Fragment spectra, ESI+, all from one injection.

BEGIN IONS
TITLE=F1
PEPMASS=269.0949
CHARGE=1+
223.089 999 C11H15N2OS+ loss of CH2O2
251.084 946 C12H15N2O2S+ loss of H2O
95.085 380 C7H11+
169.043 360 C7H9N2OS+
82.065 239 C5H8N+
150.091 171 C9H12NO+
69.070 134 C5H9+
180.101 116 C10H14NO2+ loss of C2H3NOS
208.096 110 C11H14NO3+ loss of CH3NS
251.162 105
81.070 101 C6H9+
162.091 97 C10H12NO+
83.085 80 C6H11+
222.112 79 C12H16NO3+ loss of HNS
225.030 78
125.132 78 C9H17+
209.116 77 C12H17O3+ loss of N2S
181.043 73 C8H9N2OS+ loss of C4H8O2
END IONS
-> C12H17N2O3S+; most likely C12H16N2O3S as [M+H]+. No structure assigned. Confidence 0.80. Elutes at 3.9 min.

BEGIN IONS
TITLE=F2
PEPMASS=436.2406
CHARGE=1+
436.240 999 precursor
319.162 608 C15H24N2NaO4+
184.096 237 C9H14NO3+
119.085 137 C9H11+
224.089 132 C9H15NNaO4+
156.102 117 C8H14NO2+
247.141 87 C12H20N2NaO2+
364.219 76 C17H31N3NaO4+ loss of C3H4O2
206.078 73 C9H13NNaO3+
297.180 56 C15H25N2O4+
337.172 55 C15H26N2NaO5+ loss of C5H9NO
320.165 55
114.055 50 C5H8NO2+
86.060 44 C4H8NO+
113.021 40 C3H6NaO3+
84.081 39 C5H10N+
253.152 31 C11H22N2NaO3+
142.086 30 C7H12NO2+
END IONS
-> C20H35N3NaO6+; most likely C20H35N3O6 as [M+Na]+. No structure assigned. Confidence 0.97. Elutes at 4.0 min.

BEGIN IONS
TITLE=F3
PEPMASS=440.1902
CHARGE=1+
177.054 999 C10H9O3+
119.049 885 C8H7O+
153.054 816 C8H9O3+
121.028 538 C7H5O2+
95.049 415 C6H7O+
123.080 388 C8H11O+
161.059 370 C10H9O2+
105.070 309 C8H9+
149.059 283 C9H9O2+
93.070 257 C7H9+
121.064 254 C8H9O+
91.054 249 C7H7+
195.065 243 C10H11O4+
79.054 235 C6H7+
139.072 233
419.174 216
95.085 207 C7H11+
133.064 194 C9H9O+
END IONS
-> C21H30NO9+; most likely C21H26O9 as [M+NH4]+. No structure assigned. Confidence 0.97. Elutes at 4.0 min.

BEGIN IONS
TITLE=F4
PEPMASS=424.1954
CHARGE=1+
153.054 999 C8H9O3+
198.112 539 C10H16NO3+
392.169 336 C20H26NO7+ loss of CH4O
314.138 270 C18H20NO4+
177.054 223 C10H9O3+
236.128 213 C13H18NO3+
332.148 148 C18H22NO5+ loss of C3H8O3
125.059 133 C7H9O2+
151.039 122 C8H7O3+
86.096 117 C5H12N+
195.065 104 C10H11O4+
276.122 102 C15H18NO4+
262.107 102 C14H16NO4+
424.193 97 precursor
201.054 97 C12H9O3+
109.028 90 C6H5O2+
350.159 83 C18H24NO6+ loss of C3H6O2
406.184 80 C21H28NO7+ loss of H2O
END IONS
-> Ion formula C21H30NO8+; adduct and structure open. Confidence 0.99. Elutes at 4.1 min.

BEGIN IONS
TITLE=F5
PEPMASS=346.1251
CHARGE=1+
168.063 999 C6H11NNaO3+
346.125 957 precursor
219.062 767 C10H12NaO4+
186.112 663 C9H16NO3+
187.115 92
86.096 88 C5H12N+
216.102 78 C13H14NO2+
130.050 73 C5H8NO3+
177.088 73 C9H14NaO2+
163.073 47 C8H12NaO2+
244.094 46 C12H15NNaO3+
81.070 46 C6H9+
275.200 45
95.049 44 C6H7O+
69.070 41 C5H9+
118.050 41 C4H8NO3+
119.049 41 C8H7O+
145.101 40
END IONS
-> C16H21NNaO6+; most likely C16H21NO6 as [M+Na]+. No structure assigned. Confidence 0.97. Elutes at 4.1 min.

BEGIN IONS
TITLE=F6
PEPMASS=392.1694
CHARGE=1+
392.169 999 precursor
121.028 952 C7H5O2+
198.112 839 C10H16NO3+
149.023 613 C8H5O3+
177.054 316 C10H9O3+
120.080 182 C8H10N+
57.034 161 C3H5O+
240.122 150 C12H18NO4+
153.091 142 C9H13O2+
154.049 141 C7H8NO3+
139.039 130 C7H7O3+
99.007 101 C4H3O3+
71.085 90 C5H11+
238.107 85 C12H16NO4+
181.085 82 C10H13O3+
149.059 76 C9H9O2+
57.070 74 C4H9+
109.028 72 C6H5O2+
END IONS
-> C20H26NO7+; most likely C20H25NO7 as [M+H]+. No structure assigned. Confidence 0.93. Elutes at 4.2 min.

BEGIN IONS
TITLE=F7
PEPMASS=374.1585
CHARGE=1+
214.122 999 C14H16NO+
260.127 811 C15H18NO3+
190.086 447 C11H12NO2+
374.158 336 precursor
132.081 310 C9H10N+
232.133 293 C14H18NO2+
130.065 226 C9H8N+
202.122 225 C13H16NO+
162.091 177 C10H12NO+
172.075 131 C11H10NO+
178.086 122 C10H12NO2+
144.080 96 C10H10N+
218.081 93 C12H12NO3+
131.049 90 C9H7O+
328.154 82 C19H22NO4+ loss of CH2O2
215.125 81
261.130 69
97.028 67 C5H5O2+
END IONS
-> Ion formula C20H24NO6+; adduct and structure open. Confidence 0.99. Elutes at 4.3 min.

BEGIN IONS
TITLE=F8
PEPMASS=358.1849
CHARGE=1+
358.186 999 precursor
224.128 679 C12H18NO3+
86.096 438 C5H12N+
272.080 360
330.190 308 C16H28NO6+ loss of CO
175.111 303 C12H15O+
298.164 257 C15H24NO5+ loss of C2H4O2
312.179 215 C16H26NO5+ loss of CH2O2
99.044 185 C5H7O2+
243.110 177 C11H17NO5+•
110.060 175 C6H8NO+
284.149 172 C14H22NO5+ loss of C3H6O2
69.070 165 C5H9+
238.143 156 C13H20NO3+
95.049 155 C6H7O+
280.154 154 C15H22NO4+ loss of C2H6O3
208.133 143 C12H18NO2+
254.138 142 C13H20NO4+
END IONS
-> Ion formula C17H28NO7+; adduct and structure open. Confidence 0.99. Elutes at 4.3 min.

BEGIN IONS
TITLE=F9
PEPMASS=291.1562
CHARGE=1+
291.156 999 precursor
95.085 287 C7H11+
123.080 193 C8H11O+
81.070 140 C6H9+
193.049 90
198.076 81
123.044 77 C7H7O2+
167.034 77
81.033 71 C5H5O+
121.065 59 C8H9O+
169.049 57 C8H9O4+
119.085 55 C9H11+
273.184 52
177.054 51
205.049 51
273.111 50
195.028 49
273.075 49
END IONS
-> Ion formula C15H24NaO4+; adduct and structure open. This ion alone may not settle the call. Confidence 0.97. Elutes at 4.4 min.

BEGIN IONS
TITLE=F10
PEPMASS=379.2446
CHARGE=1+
379.245 999 precursor
361.235 169 C20H34NaO4+ loss of H2O
333.027 99
185.042 87 C6H10NaO5+
349.234 61 C19H34NaO4+ loss of CH2O
217.120 44 C12H18NaO2+
351.038 26
362.238 26
356.043 19
361.199 14
119.085 13 C9H11+
343.190 13
315.016 12
81.070 10 C6H9+
334.030 10
95.049 10 C6H7O+
107.085 10 C8H11+
93.070 10 C7H9+
END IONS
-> C20H36NaO5+; most likely C20H36O5 as [M+Na]+. No structure assigned. Confidence 0.97. Elutes at 4.5 min.

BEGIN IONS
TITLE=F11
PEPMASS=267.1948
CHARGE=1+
249.184 999 C16H25O2+ loss of H2O
231.174 661 C16H23O+ loss of 2 H2O
93.070 480 C7H9+
109.101 477 C8H13+
95.085 472 C7H11+
133.101 455 C10H13+
99.080 405 C6H11O+
135.116 358 C10H15+
81.070 327 C6H9+
107.085 304 C8H11+
71.085 300
111.080 295 C7H11O+
135.080 291 C9H11O+
189.163 267
145.101 260 C11H13+
119.085 253 C9H11+
203.179 248 C15H23+ loss of CH2O2 + H2O
139.039 247
END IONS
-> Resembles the [M+H]+ spectrum of 1-methyl-4-(6-methylhept-5-en-2-yl)-2,3-dioxabicyclo[2.2.2]oct-5-ene (CC(C)=CCCC(C)C12C=CC(C)(CC1)OO2, m/z 237.1849); the precursor differs by +CH2O. Ion C16H27O3+, neutral C16H26O3. Treat the relationship as a lead only. Elutes at 4.6 min.

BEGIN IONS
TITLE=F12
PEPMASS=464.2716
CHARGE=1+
464.271 999 precursor
347.193 534 C17H28N2NaO4+
212.128 184 C11H18NO3+
247.141 140 C12H20N2NaO2+
364.220 127 C17H31N3NaO4+
252.120 98 C11H19NNaO4+
84.081 83 C5H10N+
184.133 81 C10H18NO2+
234.109 69 C11H17NNaO3+
348.196 51
85.065 50 C5H9O+
142.086 50 C7H12NO2+
113.059 45 C6H9O2+
74.096 43 C4H12N+
253.152 41 C11H22N2NaO3+
325.211 41 C17H29N2O4+
427.282 40
141.052 38 C5H10NaO3+
END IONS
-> C22H39N3NaO6+; most likely C22H39N3O6 as [M+Na]+. No structure assigned. Confidence 0.96. Elutes at 4.7 min.

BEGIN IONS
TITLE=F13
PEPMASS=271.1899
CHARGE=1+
175.148 999 C13H19+ loss of C2H8O4
95.085 827 C7H11+
159.116 814 C12H15+
235.169 783 C15H23O2+ loss of 2 H2O
107.085 554 C8H11+
81.070 545 C6H9+
135.117 497 C10H15+
121.101 421 C9H13+
217.158 415 C15H21O+ loss of 3 H2O
133.101 401 C10H13+
119.085 398 C9H11+
157.098 395
109.101 384 C8H13+
193.158 364 C13H21O+ loss of C2H6O3
83.085 361 C6H11+
177.127 319
69.070 309 C5H9+
199.148 304 C15H19+ loss of H8O4
END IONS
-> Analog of methyl (2E,6E,10R)-10,11-dihydroxy-3,7,11-trimethyldodeca-2,6-dienoate (COC(=O)C=C(C)CCC=C(C)CCC(O)C(C)(C)O); mass difference -14.0157, -CH2. That gives C15H26O4 ([M+H]+). The link is tentative. Elutes at 4.7 min.

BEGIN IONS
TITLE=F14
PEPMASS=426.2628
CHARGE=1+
426.263 999 precursor
214.107 661 C10H16NO4+
408.253 163 C26H34NO3+ loss of H2O
257.153 147 C17H21O2+
281.153 94 C19H21O2+
196.096 85 C10H14NO3+
267.174 80 C19H23O+
187.075 77 C12H11O2+
100.112 68 C6H14N+
85.065 65 C5H9O+
170.117 63 C9H16NO2+
409.265 56
215.110 49
157.101 37 C12H13+
213.163 36 C16H21+
143.085 35 C11H11+
407.253 35
113.059 34 C6H9O2+
END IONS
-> Ion formula C26H36NO4+; adduct and structure open. Confidence 1.00. Elutes at 4.7 min.

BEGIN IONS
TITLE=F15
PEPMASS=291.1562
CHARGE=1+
291.156 999 precursor
95.085 65 C7H11+
273.184 48
123.080 44 C8H11O+
81.070 37 C6H9+
245.080 28
273.075 27
273.111 25
107.085 24 C8H11+
193.048 21
121.101 20 C9H13+
81.033 19 C5H5O+
231.138 19 C15H19O2+ loss of H5NaO2
145.101 18 C11H13+
93.070 18 C7H9+
149.095 17 C10H13O+
133.101 17 C10H13+
123.044 16 C7H7O2+
END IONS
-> Ion formula C15H24NaO4+; adduct and structure open. This ion alone may not settle the call. Confidence 0.97. Elutes at 5.0 min.

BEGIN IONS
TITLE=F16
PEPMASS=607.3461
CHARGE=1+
253.194 999 C19H25+
157.101 375 C12H13+
271.205 340 C19H27O+
85.028 284 C4H5O2+
184.073 243 C9H12O4+•
433.257 169 C25H37O6+
147.116 148 C11H15+
127.039 138 C6H7O3+
121.101 128 C9H13+
99.044 119 C5H7O2+
159.116 118 C12H15+
109.101 114 C8H13+
607.347 112 precursor
133.101 100 C10H13+
107.085 94 C8H11+
145.049 93 C6H9O4+
254.197 87
171.116 75 C13H15+
END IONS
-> C33H51O10+; most likely C33H50O10 as [M+H]+. No structure assigned. Likely class: Steroids and steroid derivatives. Confidence 0.99. Elutes at 5.0 min.

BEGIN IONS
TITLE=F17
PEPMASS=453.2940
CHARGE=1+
231.137 999 C15H19O2+
131.085 464 C10H11+
160.096 401 C7H14NO3+
133.028 381 C8H5O2+
114.091 291 C6H12NO+
390.226 235 C22H32NO5+ loss of C2H9NO
142.086 197 C7H12NO2+
145.101 186 C11H13+
161.059 166 C10H9O2+
251.179 162
213.127 154 C15H17O+
81.070 140 C6H9+
187.148 111 C14H19+
95.085 110 C7H11+
232.140 103
195.116 102 C15H15+
107.085 101 C8H11+
72.081 99 C4H10N+
END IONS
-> C24H41N2O6+; most likely C24H37NO6 as [M+NH4]+. No structure assigned. Confidence 0.95. Elutes at 5.0 min.

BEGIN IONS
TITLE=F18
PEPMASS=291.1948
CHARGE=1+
247.169 999
291.195 732 precursor
273.184 320 C18H25O2+ loss of H2O
95.085 307 C7H11+
81.070 301 C6H9+
229.158 300
123.080 212 C8H11O+
119.085 206 C9H11+
147.080 179 C10H11O+
107.085 173 C8H11+
67.054 170 C5H7+
145.101 164 C11H13+
131.085 152 C10H11+
93.070 144 C7H9+
79.054 138 C6H7+
109.101 136 C8H13+
57.034 126 C3H5O+
91.054 123 C7H7+
END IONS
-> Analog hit: FA 18:3;O2 | [M+H-H2O]+ | delta -2.0157 | -H2. Ion formula C18H27O3+. The scaffold is a hypothesis. Elutes at 5.1 min.

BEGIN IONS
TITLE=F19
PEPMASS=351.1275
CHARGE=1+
81.070 999 C6H9+
85.028 970 C4H5O2+
71.085 968 C5H11+
107.085 949 C8H11+
93.070 928 C7H9+
67.054 880 C5H7+
109.101 864 C8H13+
127.039 861 C6H7O3+
277.216 849
99.080 834 C6H11O+
95.085 819 C7H11+
85.065 626 C5H9O+
57.070 615 C4H9+
135.117 593 C10H15+
151.111 577 C10H15O+
161.132 564 C12H17+
121.101 559 C9H13+
79.054 523 C6H7+
END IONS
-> Tentative composition C14H23O10+. Confidence 0.63. Elutes at 5.2 min.

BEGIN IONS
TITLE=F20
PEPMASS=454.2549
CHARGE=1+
436.245 999 C25H35NNaO4+ loss of H2O
454.258 191 precursor
437.247 158
223.057 87 C9H12NaO5+
204.063 87 C9H11NNaO3+
220.057 84 C9H11NNaO4+
418.234 50
369.166 45 C20H26NaO5+ loss of C5H11N
255.135 44 C15H20NaO2+
414.224 43 C22H33NNaO5+ loss of C3H4
393.201 42 C23H30NaO4+ loss of C2H7NO
257.187 40 C16H26NaO+
255.171 36
END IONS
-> C25H37NNaO5+; most likely C25H37NO5 as [M+Na]+. No structure assigned. Confidence 0.94. Elutes at 5.4 min.

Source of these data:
Organism or sample type: Alternaria
Instrument: Q Exactive
Preparation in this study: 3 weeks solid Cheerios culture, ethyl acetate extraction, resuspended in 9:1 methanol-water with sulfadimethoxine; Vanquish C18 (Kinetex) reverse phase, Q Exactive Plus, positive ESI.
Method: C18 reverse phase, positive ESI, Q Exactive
Time: 3 weeks
Material: fungal culture extract
Extract: ethyl acetate
Dataset: Chemical and Genetic Fungal Diversity
MassIVE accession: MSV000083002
